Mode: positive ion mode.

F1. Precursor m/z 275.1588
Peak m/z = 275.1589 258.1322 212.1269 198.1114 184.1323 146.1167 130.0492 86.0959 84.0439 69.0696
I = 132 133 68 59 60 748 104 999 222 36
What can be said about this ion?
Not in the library, but it fragments like gamma-Glutamylleucine (CC(C)CC(N=C(O)CCC(N)C(=O)O)C(=O)O) offset by +14.0157 = +CH2. So [M+H]+ of C12H22N2O5. Reads as one more CH2 (methylated form or homolog). Eluted at 218 s.
Annotated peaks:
  84.0439: C4H6NO+ (C8H17NO4 lost)
  86.0959: C5H12N+ (C7H11NO5 lost)
  130.0492: C5H8NO3+ (C7H15NO2 lost)
  146.1167: C7H16NO2+ (C5H7NO3 lost)
  184.1323: C10H18NO2+ (C2H5NO3 lost)
  198.1114: C10H16NO3+ (C2H7NO2 lost)
  212.1269: C11H18NO3+ (CH5NO2 lost)
  258.1322: C12H20NO5+ (NH3 lost)
  275.1589: C12H23N2O5+ (precursor)

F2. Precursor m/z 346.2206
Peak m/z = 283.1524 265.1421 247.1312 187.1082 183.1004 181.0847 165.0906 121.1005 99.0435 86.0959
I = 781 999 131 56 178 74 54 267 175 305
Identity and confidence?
The ion is C17H32NO6+. Estimated probability 0.97. Eluted at 209 s.
Annotated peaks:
  99.0435: C5H7O2+
  121.1005: C9H13+
  165.0906: C10H13O2+ (C7H19NO4 lost)
  181.0847: C10H13O3+ (C7H19NO3 lost)
  183.1004: C10H15O3+ (C7H17NO3 lost)
  247.1312: C15H19O3+ (C2H13NO3 lost)
  265.1421: C15H21O4+ (C2H11NO2 lost)
  283.1524: C15H23O5+ (C2H9NO lost)

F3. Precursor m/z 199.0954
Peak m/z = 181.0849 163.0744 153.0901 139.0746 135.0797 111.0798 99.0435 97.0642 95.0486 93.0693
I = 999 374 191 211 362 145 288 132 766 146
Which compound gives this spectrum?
The ion is C10H15O4+. Estimated probability 1.00. Eluted at 211 s.
Annotated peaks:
  93.0693: C7H9+ (C3H6O4 lost)
  95.0486: C6H7O+ (C4H8O3 lost)
  97.0642: C6H9O+ (C4H6O3 lost)
  99.0435: C5H7O2+ (C5H8O2 lost)
  111.0798: C7H11O+ (C3H4O3 lost)
  135.0797: C9H11O+ (CH2O2 + H2O lost)
  139.0746: C8H11O2+ (C2H4O2 lost)
  153.0901: C9H13O2+ (CH2O2 lost)
  163.0744: C10H11O2+ (2 H2O lost)
  181.0849: C10H13O3+ (H2O lost)

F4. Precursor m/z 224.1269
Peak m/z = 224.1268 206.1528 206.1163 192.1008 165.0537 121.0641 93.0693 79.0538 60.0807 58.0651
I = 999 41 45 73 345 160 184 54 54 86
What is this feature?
The ion is C12H18NO3+. Estimated probability 1.00. Eluted at 213 s.
Annotated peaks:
  58.0651: C3H8N+ (C9H10O3 lost)
  60.0807: C3H10N+ (C9H8O3 lost)
  79.0538: C6H7+ (C6H11NO3 lost)
  93.0693: C7H9+ (C5H9NO3 lost)
  121.0641: C8H9O+ (C4H9NO2 lost)
  165.0537: C9H9O3+ (C3H9N lost)
  192.1008: C11H14NO2+ (CH4O lost)
  206.1163: C12H16NO2+ (H2O lost)
  224.1268: C12H18NO3+ (precursor)

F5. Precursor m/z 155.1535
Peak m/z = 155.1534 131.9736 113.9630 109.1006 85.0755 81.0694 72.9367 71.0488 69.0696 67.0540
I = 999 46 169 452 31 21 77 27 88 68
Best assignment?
The ion is C9H19N2+. Estimated probability 0.95. Eluted at 217 s.
Annotated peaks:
  67.0540: C5H7+ (C4H12N2 lost)
  69.0696: C5H9+ (C4H10N2 lost)
  81.0694: C6H9+ (C3H10N2 lost)
  85.0755: C4H9N2+ (C5H10 lost)
  109.1006: C8H13+ (CH6N2 lost)
  155.1534: C9H19N2+ (precursor)

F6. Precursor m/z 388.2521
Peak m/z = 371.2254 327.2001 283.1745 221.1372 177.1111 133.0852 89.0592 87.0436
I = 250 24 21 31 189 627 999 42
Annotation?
C16H34O9, seen as [M+NH4]+; assigned to Octaethylene glycol, OCCOCCOCCOCCOCCOCCOCCOCCO. Class: Organooxygen compounds. Estimated probability 0.91. Eluted at 208 s.
Annotated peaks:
  87.0436: C4H7O2+
  89.0592: C4H9O2+ (piece *CCOCCO)
  133.0852: C6H13O3+ (piece *CCOCCOCCO)
  177.1111: C8H17O4+ (piece *CCOCCOCCOCCO)
  371.2254: C16H35O9+ (NH3 lost)
Ranked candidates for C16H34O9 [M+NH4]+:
  Octaethylene glycol, OCCOCCOCCOCCOCCOCCOCCOCCO (0.91)
  something else (0.09)

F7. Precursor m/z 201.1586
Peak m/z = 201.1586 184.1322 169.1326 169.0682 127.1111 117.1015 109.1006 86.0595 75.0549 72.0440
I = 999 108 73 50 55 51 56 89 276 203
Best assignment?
The ion is C10H21N2O2+. Estimated probability 0.95. Eluted at 214 s.
Annotated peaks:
  72.0440: C3H6NO+ (C7H15NO lost)
  75.0549: C2H7N2O+ (C8H14O lost)
  86.0595: C4H8NO+ (C6H13NO lost)
  109.1006: C8H13+ (C2H8N2O2 lost)
  117.1015: C5H13N2O+ (C5H8O lost)
  127.1111: C8H15O+ (C2H6N2O lost)
  169.1326: C9H17N2O+ (CH4O lost)
  184.1322: C10H18NO2+ (NH3 lost)
  201.1586: C10H21N2O2+ (precursor)

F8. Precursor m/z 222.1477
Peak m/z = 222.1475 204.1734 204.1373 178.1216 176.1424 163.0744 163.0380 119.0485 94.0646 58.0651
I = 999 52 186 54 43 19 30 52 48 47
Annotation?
The ion is C13H20NO2+. Estimated probability 0.98. Eluted at 216 s.
Annotated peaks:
  58.0651: C3H8N+ (C10H12O2 lost)
  94.0646: C6H8N+ (C7H12O2 lost)
  119.0485: C8H7O+ (C5H13NO lost)
  163.0744: C10H11O2+ (C3H9N lost)
  176.1424: C12H18N+ (CH2O2 lost)
  178.1216: C11H16NO+ (C2H4O lost)
  204.1373: C13H18NO+ (H2O lost)
  222.1475: C13H20NO2+ (precursor)

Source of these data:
Source given for the study: environmental samples
Extract: PPL solid-phase extraction
Material: algae extract
Method: laboratory 30
Data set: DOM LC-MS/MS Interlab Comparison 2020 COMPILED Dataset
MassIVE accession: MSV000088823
